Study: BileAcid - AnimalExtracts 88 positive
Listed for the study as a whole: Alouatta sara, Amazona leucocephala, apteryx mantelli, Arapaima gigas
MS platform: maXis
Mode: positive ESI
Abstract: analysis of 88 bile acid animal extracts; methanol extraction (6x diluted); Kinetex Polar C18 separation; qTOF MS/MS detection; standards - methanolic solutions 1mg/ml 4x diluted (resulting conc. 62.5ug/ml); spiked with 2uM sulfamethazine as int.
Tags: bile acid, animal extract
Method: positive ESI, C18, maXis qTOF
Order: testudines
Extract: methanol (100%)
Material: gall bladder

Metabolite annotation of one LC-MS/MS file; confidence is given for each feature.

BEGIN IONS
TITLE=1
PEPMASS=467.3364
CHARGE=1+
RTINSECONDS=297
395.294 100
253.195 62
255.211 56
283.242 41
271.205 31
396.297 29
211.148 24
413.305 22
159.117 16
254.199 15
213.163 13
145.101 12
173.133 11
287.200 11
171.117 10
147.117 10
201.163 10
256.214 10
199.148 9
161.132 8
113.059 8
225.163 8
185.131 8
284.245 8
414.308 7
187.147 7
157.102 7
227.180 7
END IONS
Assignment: Ion C27H47O6+, likely [M+H]+ of C27H46O6; structure open. Class: Steroids and steroid derivatives. (p = 0.97).
Candidates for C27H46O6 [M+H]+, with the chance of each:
CC(CCC(O)C(C)C1CCC2C3C(O)CC4CC(O)CCC4(C)C3CC(O)C12C)C(=O)O, p=10%
CC(CCC(O)C(C)C1C(O)CC2C3C(O)CC4CC(O)CCC4(C)C3CCC21C)C(=O)O, p=10%
CC(CCC(O)C(C)C1CC(O)C2C3C(O)CC4CC(O)CCC4(C)C3CCC12C)C(=O)O, p=5%
CC(CCC(O)C(C)C(=O)O)C1C(O)CC2C3C(O)CC4CC(O)CCC4(C)C3CCC21C, p=3%
CC(CCC(O)C(C)C(=O)O)C1CCC2C3C(O)CC4CC(O)CCC4(C)C3CC(O)C12C, p=3%
none of these, p=69%
Fragment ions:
413.305 C27H41O3+
395.294 C27H39O2+
255.211 C19H27+
253.195 C19H25+
227.180 C17H23+
225.163 C17H21+
213.163 C16H21+
211.148 C16H19+
201.163 C15H21+
199.148 C15H19+
187.147 C14H19+
185.131 C14H17+
173.133 C13H17+
171.117 C13H15+
161.132 C12H17+
159.117 C12H15+
157.102 C12H13+
147.117 C11H15+
145.101 C11H13+
113.059 C6H9O2+

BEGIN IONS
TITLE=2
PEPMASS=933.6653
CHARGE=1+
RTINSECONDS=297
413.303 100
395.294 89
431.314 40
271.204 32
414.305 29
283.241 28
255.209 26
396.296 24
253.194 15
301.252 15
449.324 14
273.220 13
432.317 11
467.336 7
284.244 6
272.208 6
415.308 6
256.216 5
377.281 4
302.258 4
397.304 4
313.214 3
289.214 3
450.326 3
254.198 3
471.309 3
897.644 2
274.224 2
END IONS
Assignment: The ion is C54H93O12+. Class: Steroids and steroid derivatives. (p = 1.00).
Candidates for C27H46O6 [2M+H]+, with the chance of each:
CC(CCC(O)C(C)C1C(O)CC2C3C(O)CC4CC(O)CCC4(C)C3CCC21C)C(=O)O, p=28%
CC(CCC(O)C(C)C1CC(O)C2C3C(O)CC4CC(O)CCC4(C)C3CCC12C)C(=O)O, p=8%
CC(CCC(O)C(C)C1CCC2C3C(O)CC4CC(O)CCC4(C)C3CC(O)C12C)C(=O)O, p=7%
none of these, p=57%
Fragment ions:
467.336 C27H47O6+
449.324 C27H45O5+
431.314 C27H43O4+
413.303 C27H41O3+
395.294 C27H39O2+
301.252 C21H33O+
283.241 C21H31+
273.220 C19H29O+
271.204 C19H27O+
255.209 C19H27+
253.194 C19H25+

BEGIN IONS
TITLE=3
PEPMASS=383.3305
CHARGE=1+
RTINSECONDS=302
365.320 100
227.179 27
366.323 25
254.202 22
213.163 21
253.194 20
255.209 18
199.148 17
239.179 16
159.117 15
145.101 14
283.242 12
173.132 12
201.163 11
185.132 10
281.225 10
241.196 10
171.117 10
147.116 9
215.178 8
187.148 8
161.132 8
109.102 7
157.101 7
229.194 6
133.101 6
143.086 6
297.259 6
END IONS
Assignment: The ion is C27H43O+. Class: Steroids and steroid derivatives. Possibly formed in the source. (p = 1.00).
Fragment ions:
365.320 C27H41+
283.242 C21H31+
281.225 C21H29+
254.202 C19H26+•
253.194 C19H25+
239.179 C18H23+
229.194 C17H25+
227.179 C17H23+
213.163 C16H21+
201.163 C15H21+
199.148 C15H19+
187.148 C14H19+
185.132 C14H17+
173.132 C13H17+
171.117 C13H15+
161.132 C12H17+
159.117 C12H15+
157.101 C12H13+
147.116 C11H15+
145.101 C11H13+
133.101 C10H13+
109.102 C8H13+

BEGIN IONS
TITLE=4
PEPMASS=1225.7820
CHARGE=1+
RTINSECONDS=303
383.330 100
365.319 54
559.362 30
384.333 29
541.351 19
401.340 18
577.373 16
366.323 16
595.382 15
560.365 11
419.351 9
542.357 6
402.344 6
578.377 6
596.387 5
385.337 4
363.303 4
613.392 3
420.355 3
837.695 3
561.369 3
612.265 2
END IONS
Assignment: Ion C66H113O20+, likely [2M+H]+ of C33H56O10; structure open. Class: Steroids and steroid derivatives. This ion alone may not settle the call. (p = 0.90).
Fragment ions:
419.351 C27H47O3+
401.340 C27H45O2+
383.330 C27H43O+
365.319 C27H41+

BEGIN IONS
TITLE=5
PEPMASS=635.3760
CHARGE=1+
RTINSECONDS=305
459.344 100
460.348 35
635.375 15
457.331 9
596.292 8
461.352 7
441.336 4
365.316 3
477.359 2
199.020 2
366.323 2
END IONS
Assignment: Ion C33H56NaO10+, likely [M+Na]+ of C33H56O10; structure open. Class: Steroids and steroid derivatives. This ion alone may not settle the call. (p = 0.91).
Fragment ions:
635.375 C33H56NaO10+ (precursor)
459.344 C27H48NaO4+
457.331 C29H45O4+
441.336 C29H45O3+

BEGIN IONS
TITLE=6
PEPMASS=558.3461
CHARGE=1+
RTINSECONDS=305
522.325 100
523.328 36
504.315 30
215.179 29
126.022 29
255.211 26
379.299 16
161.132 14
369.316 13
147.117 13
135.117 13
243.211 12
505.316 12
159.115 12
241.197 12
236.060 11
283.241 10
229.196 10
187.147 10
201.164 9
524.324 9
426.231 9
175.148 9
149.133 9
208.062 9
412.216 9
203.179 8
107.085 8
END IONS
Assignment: Ion C29H52NO7S+, likely [M+H]+ of C29H51NO7S; structure open. (p = 0.97).
Candidates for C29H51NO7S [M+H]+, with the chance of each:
CC(CCC(O)C(C)C(=O)NCCS(=O)(=O)O)C1CCC2C3C(O)CC4CC(O)CCC4(C)C3CCC12C (in silico), p=7%
CC(CC(O)C(=O)NCCS(=O)(=O)O)C1CCC2C3C(CCC12C)C1(C)CCC(O)CC1CC3(O)C(C)C (in silico), p=3%
none of these, p=90%
Fragment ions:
522.325 C29H48NO5S+
504.315 C29H46NO4S+
426.231 C22H36NO5S+
379.299 C27H39O+
283.241 C21H31+
215.179 C16H23+
203.179 C15H23+
187.147 C14H19+
175.148 C13H19+
161.132 C12H17+
149.133 C11H17+
147.117 C11H15+
135.117 C10H15+
126.022 C2H8NO3S+
107.085 C8H11+

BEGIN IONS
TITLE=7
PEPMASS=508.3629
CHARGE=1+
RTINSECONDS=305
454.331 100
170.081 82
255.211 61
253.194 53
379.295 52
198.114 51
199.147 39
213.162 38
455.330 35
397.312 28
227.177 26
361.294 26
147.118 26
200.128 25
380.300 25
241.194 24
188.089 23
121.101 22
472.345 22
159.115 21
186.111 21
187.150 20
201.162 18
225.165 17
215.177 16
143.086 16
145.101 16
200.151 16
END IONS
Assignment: Ion C29H50NO6+, likely [M+H]+ of C29H49NO6; structure open. Class: Steroids and steroid derivatives. (p = 0.91).
Candidates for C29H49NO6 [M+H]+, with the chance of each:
CC(CCCC(C)C1CCC2C3C(O)CC4CC(O)CCC4(C)C3CC(O)C12C)C(=O)NCC(=O)O (in silico), p=16%
none of these, p=84%
Fragment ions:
454.331 C29H44NO3+
361.294 C20H41O5+
255.211 C19H27+
253.194 C19H25+
241.194 C18H25+
200.128 C10H18NO3+
199.147 C15H19+
186.111 C9H16NO3+
170.081 C8H12NO3+
145.101 C11H13+
121.101 C9H13+

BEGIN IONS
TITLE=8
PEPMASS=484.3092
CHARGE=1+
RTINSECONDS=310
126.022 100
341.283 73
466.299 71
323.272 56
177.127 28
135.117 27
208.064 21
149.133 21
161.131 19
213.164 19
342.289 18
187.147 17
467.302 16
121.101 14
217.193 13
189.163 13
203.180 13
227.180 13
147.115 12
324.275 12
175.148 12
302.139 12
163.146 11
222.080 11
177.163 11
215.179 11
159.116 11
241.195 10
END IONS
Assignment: Level 2: Taurolithocholic acid | C26H45NO5S | [M+H]+ | CC(CCC(=O)NCCS(=O)(=O)O)C1CCC2C3CCC4CC(O)CCC4(C)C3CCC12C. Belongs to Steroids and steroid derivatives.
Fragment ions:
466.299 C26H44NO4S+
341.283 C24H37O+
323.272 C24H35+
241.195 C18H25+
227.180 C17H23+
222.080 C8H16NO4S+
215.179 C16H23+
213.164 C16H21+
208.064 C7H14NO4S+ (*C(C)CCC(=O)NCCS(=O)(=O)O)
203.180 C15H23+
189.163 C14H21+
187.147 C14H19+
177.163 C13H21+
177.127 C12H17O+
175.148 C13H19+
159.116 C12H15+
149.133 C11H17+
147.115 C11H15+
135.117 C10H15+
126.022 C2H8NO3S+
121.101 C9H13+

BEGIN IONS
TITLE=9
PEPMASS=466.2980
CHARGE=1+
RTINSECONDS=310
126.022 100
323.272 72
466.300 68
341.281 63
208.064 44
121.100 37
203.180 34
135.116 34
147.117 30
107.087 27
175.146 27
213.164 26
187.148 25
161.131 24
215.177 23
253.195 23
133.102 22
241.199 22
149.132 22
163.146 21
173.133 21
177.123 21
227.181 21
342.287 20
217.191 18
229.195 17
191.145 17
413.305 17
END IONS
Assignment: The ion is C26H44NO4S+. Class: Steroids and steroid derivatives. (p = 1.00) May be an in-source fragment of 8.
Fragment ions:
466.300 C26H44NO4S+ (precursor)
323.272 C24H35+
253.195 C19H25+
241.199 C15H29S+
229.195 C17H25+
208.064 C7H14NO4S+
203.180 C15H23+
191.145 C10H23OS+
187.148 C14H19+
173.133 C13H17+
149.132 C11H17+
147.117 C11H15+
135.116 C10H15+
126.022 C2H8NO3S+
121.100 C9H13+

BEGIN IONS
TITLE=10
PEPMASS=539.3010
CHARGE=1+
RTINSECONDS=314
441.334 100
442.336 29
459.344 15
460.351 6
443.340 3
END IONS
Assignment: Ion C27H48NaO7S+, likely [M+Na]+ of C27H48O7S; structure open. Class: Steroids and steroid derivatives. (p = 0.99).
Fragment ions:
459.344 C27H48NaO4+
441.334 C27H46NaO3+

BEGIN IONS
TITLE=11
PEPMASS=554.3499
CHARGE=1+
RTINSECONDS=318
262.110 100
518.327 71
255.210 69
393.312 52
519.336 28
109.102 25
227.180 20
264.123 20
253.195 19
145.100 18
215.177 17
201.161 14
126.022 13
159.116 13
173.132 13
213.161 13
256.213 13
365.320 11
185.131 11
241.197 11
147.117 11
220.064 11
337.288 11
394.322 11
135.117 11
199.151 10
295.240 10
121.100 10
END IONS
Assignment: The ion is C30H52NO6S+. Class: Steroids and steroid derivatives. (p = 0.96).
Fragment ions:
519.336 C30H49NO4S+•
518.327 C30H48NO4S+
394.322 C28H42O+•
365.320 C27H41+
337.288 C25H37+
264.123 C14H18NO4+
262.110 C11H20NO4S+
255.210 C19H27+
253.195 C19H25+
241.197 C15H29S+
227.180 C17H23+
199.151 C12H23S+
173.132 C13H17+
159.116 C12H15+
147.117 C11H15+
145.100 C11H13+
135.117 C10H15+
126.022 C2H8NO3S+
121.100 C9H13+

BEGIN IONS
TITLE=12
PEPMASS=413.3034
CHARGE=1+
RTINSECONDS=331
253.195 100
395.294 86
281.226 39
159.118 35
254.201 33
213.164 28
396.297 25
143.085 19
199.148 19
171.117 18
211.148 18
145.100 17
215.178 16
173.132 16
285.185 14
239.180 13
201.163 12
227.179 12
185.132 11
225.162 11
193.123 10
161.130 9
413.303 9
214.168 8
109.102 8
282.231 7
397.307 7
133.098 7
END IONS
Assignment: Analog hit: Anhydroscymnol | CC(CCC1OCC1CO)C1CCC2C3C(O)CC4CC(O)CCC4(C)C3CC(O)C12C | [M+H-2H2O]+ | delta -2.0157 | -H2. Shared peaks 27, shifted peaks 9. That gives C27H41O3+. Treat the relationship as a lead only.
Fragment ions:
413.303 C27H41O3+ (precursor)
395.294 C27H39O2+
281.226 C21H29+
253.195 C19H25+
239.180 C18H23+
227.179 C17H23+
215.178 C16H23+
213.164 C16H21+
211.148 C16H19+
201.163 C15H21+
199.148 C15H19+
185.132 C14H17+
173.132 C13H17+
171.117 C13H15+
143.085 C11H11+

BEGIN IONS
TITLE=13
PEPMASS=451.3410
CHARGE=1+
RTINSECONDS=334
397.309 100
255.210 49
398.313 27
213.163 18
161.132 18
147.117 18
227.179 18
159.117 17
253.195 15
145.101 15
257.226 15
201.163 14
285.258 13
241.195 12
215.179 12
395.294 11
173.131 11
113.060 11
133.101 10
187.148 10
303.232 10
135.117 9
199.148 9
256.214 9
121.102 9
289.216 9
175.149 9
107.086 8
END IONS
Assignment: Ion C27H47O5+, likely [M+H]+ of C27H46O5; structure open. Class: Steroids and steroid derivatives. (p = 0.84).
Fragment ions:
397.309 C27H41O2+
303.232 C20H31O2+
289.216 C19H29O2+
285.258 C21H33+
257.226 C19H29+
241.195 C18H25+
227.179 C17H23+
215.179 C16H23+
213.163 C16H21+
201.163 C15H21+
199.148 C15H19+
187.148 C14H19+
173.131 C13H17+
161.132 C12H17+
159.117 C12H15+
147.117 C11H15+
145.101 C11H13+
135.117 C10H15+
133.101 C10H13+
121.102 C9H13+
113.060 C6H9O2+
107.086 C8H11+

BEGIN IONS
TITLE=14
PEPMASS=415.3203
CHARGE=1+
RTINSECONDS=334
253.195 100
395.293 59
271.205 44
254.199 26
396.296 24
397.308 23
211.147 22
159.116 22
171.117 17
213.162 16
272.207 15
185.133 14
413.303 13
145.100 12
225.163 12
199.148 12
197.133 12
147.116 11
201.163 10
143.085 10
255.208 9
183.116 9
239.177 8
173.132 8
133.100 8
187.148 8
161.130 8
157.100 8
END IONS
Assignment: The ion is C27H43O3+. (p = 1.00).
Fragment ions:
397.308 C27H41O2+
271.205 C19H27O+
253.195 C19H25+
225.163 C17H21+
213.162 C16H21+
211.147 C16H19+
201.163 C15H21+
199.148 C15H19+
187.148 C14H19+
183.116 C14H15+
173.132 C13H17+
171.117 C13H15+
159.116 C12H15+
157.100 C12H13+
147.116 C11H15+
145.100 C11H13+
143.085 C11H11+
133.100 C10H13+

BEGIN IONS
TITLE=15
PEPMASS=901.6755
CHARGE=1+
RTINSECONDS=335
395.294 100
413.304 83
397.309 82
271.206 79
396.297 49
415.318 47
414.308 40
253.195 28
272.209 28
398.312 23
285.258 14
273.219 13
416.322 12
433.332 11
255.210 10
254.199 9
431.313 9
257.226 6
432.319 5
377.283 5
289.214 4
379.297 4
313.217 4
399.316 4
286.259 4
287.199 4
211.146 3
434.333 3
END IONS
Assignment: The ion is C54H93O10+. Class: Steroids and steroid derivatives. (p = 0.99).
Candidates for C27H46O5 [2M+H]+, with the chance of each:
3alpha,12alpha,22-Trihydroxy-5beta-cholestan-26-oic acid, CC(CCC(O)C(C)C1CCC2C3CCC4CC(O)CCC4(C)C3CC(O)C12C)C(=O)O, p=20%
CC(CCCC(C)C1C(O)CC2C3C(O)CC4CC(O)CCC4(C)C3CCC21C)C(=O)O, p=4%
none of these, p=76%
Fragment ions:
433.332 C27H45O4+
431.313 C27H43O4+
415.318 C27H43O3+
413.304 C27H41O3+
397.309 C27H41O2+
395.294 C27H39O2+
377.283 C27H37O+
285.258 C21H33+
271.206 C19H27O+
257.226 C19H29+
255.210 C19H27+
253.195 C19H25+

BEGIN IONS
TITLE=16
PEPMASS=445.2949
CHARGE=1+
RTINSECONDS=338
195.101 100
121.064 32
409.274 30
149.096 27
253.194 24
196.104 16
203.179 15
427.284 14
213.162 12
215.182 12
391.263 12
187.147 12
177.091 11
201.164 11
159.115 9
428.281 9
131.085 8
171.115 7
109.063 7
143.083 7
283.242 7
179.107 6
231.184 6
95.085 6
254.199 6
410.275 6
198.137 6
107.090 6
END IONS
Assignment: The ion is C27H41O5+. (p = 0.99).
Fragment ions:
427.284 C27H39O4+
409.274 C27H37O3+
391.263 C27H35O2+
283.242 C21H31+
253.194 C19H25+
213.162 C16H21+
203.179 C15H23+
201.164 C15H21+
195.101 C11H15O3+
187.147 C14H19+
179.107 C11H15O2+
177.091 C11H13O2+
171.115 C13H15+
149.096 C10H13O+
131.085 C10H11+
121.064 C8H9O+
95.085 C7H11+

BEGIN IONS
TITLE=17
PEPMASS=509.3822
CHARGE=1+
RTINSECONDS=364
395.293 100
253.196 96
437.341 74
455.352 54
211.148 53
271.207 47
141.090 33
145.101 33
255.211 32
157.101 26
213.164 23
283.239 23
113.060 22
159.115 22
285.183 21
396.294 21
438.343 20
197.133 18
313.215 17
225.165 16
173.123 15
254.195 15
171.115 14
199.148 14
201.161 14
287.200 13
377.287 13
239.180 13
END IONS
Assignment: Ion C30H53O6+, likely [M+H]+ of C30H52O6; structure open. Class: Steroids and steroid derivatives. (p = 0.98).
Fragment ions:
455.352 C30H47O3+
437.341 C30H45O2+
395.293 C27H39O2+
255.211 C19H27+
211.148 C16H19+
199.148 C15H19+
197.133 C15H17+
157.101 C12H13+
145.101 C11H13+
141.090 C8H13O2+
113.060 C6H9O2+

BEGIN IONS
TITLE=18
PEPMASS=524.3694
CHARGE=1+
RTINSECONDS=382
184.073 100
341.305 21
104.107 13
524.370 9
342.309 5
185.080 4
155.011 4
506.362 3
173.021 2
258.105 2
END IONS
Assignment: Level 3: LPC 18:0 | C26H54NO7P | [M+H]+. Branching and the place of the chain on the backbone are not determined.
Fragment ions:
524.370 C26H55NO7P+ (precursor)
341.305 C21H41O3+
184.073 C5H15NO4P+
104.107 C5H14NO+

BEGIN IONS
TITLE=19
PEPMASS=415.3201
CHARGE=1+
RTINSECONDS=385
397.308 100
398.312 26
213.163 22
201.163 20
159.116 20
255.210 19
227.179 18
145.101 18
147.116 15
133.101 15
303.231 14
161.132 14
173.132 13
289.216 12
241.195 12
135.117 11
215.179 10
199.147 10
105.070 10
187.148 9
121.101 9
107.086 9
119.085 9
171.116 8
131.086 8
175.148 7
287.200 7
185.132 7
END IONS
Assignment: Level 2: trihydroxycholestanoic acid | C27H46O5 | [M+H-2H2O]+ | CC(CCCC(C)C1CCC2C3C(O)CC4CC(O)CCC4(C)C3CC(O)C12C)C(=O)O.
Fragment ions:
397.308 C27H41O2+
303.231 C20H31O2+
289.216 C19H29O2+
287.200 C19H27O2+
255.210 C19H27+
241.195 C18H25+
227.179 C17H23+
215.179 C16H23+
213.163 C16H21+
201.163 C15H21+
199.147 C15H19+
187.148 C14H19+
185.132 C14H17+
175.148 C13H19+
173.132 C13H17+
171.116 C13H15+
161.132 C12H17+
159.116 C12H15+
147.116 C11H15+
145.101 C11H13+
135.117 C10H15+
133.101 C10H13+
131.086 C10H11+
121.101 C9H13+
119.085 C9H11+
107.086 C8H11+
105.070 C8H9+

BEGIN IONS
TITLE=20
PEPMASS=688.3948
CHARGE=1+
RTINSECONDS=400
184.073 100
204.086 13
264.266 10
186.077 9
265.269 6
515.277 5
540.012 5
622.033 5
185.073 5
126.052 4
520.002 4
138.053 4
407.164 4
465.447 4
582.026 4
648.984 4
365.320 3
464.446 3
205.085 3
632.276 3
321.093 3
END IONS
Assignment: Lipid: PC 30:9 (C38H58NO8P, [M+H]+).
Fragment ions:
515.277 C26H44O8P+
204.086 C8H14NO5+
184.073 C5H15NO4P+
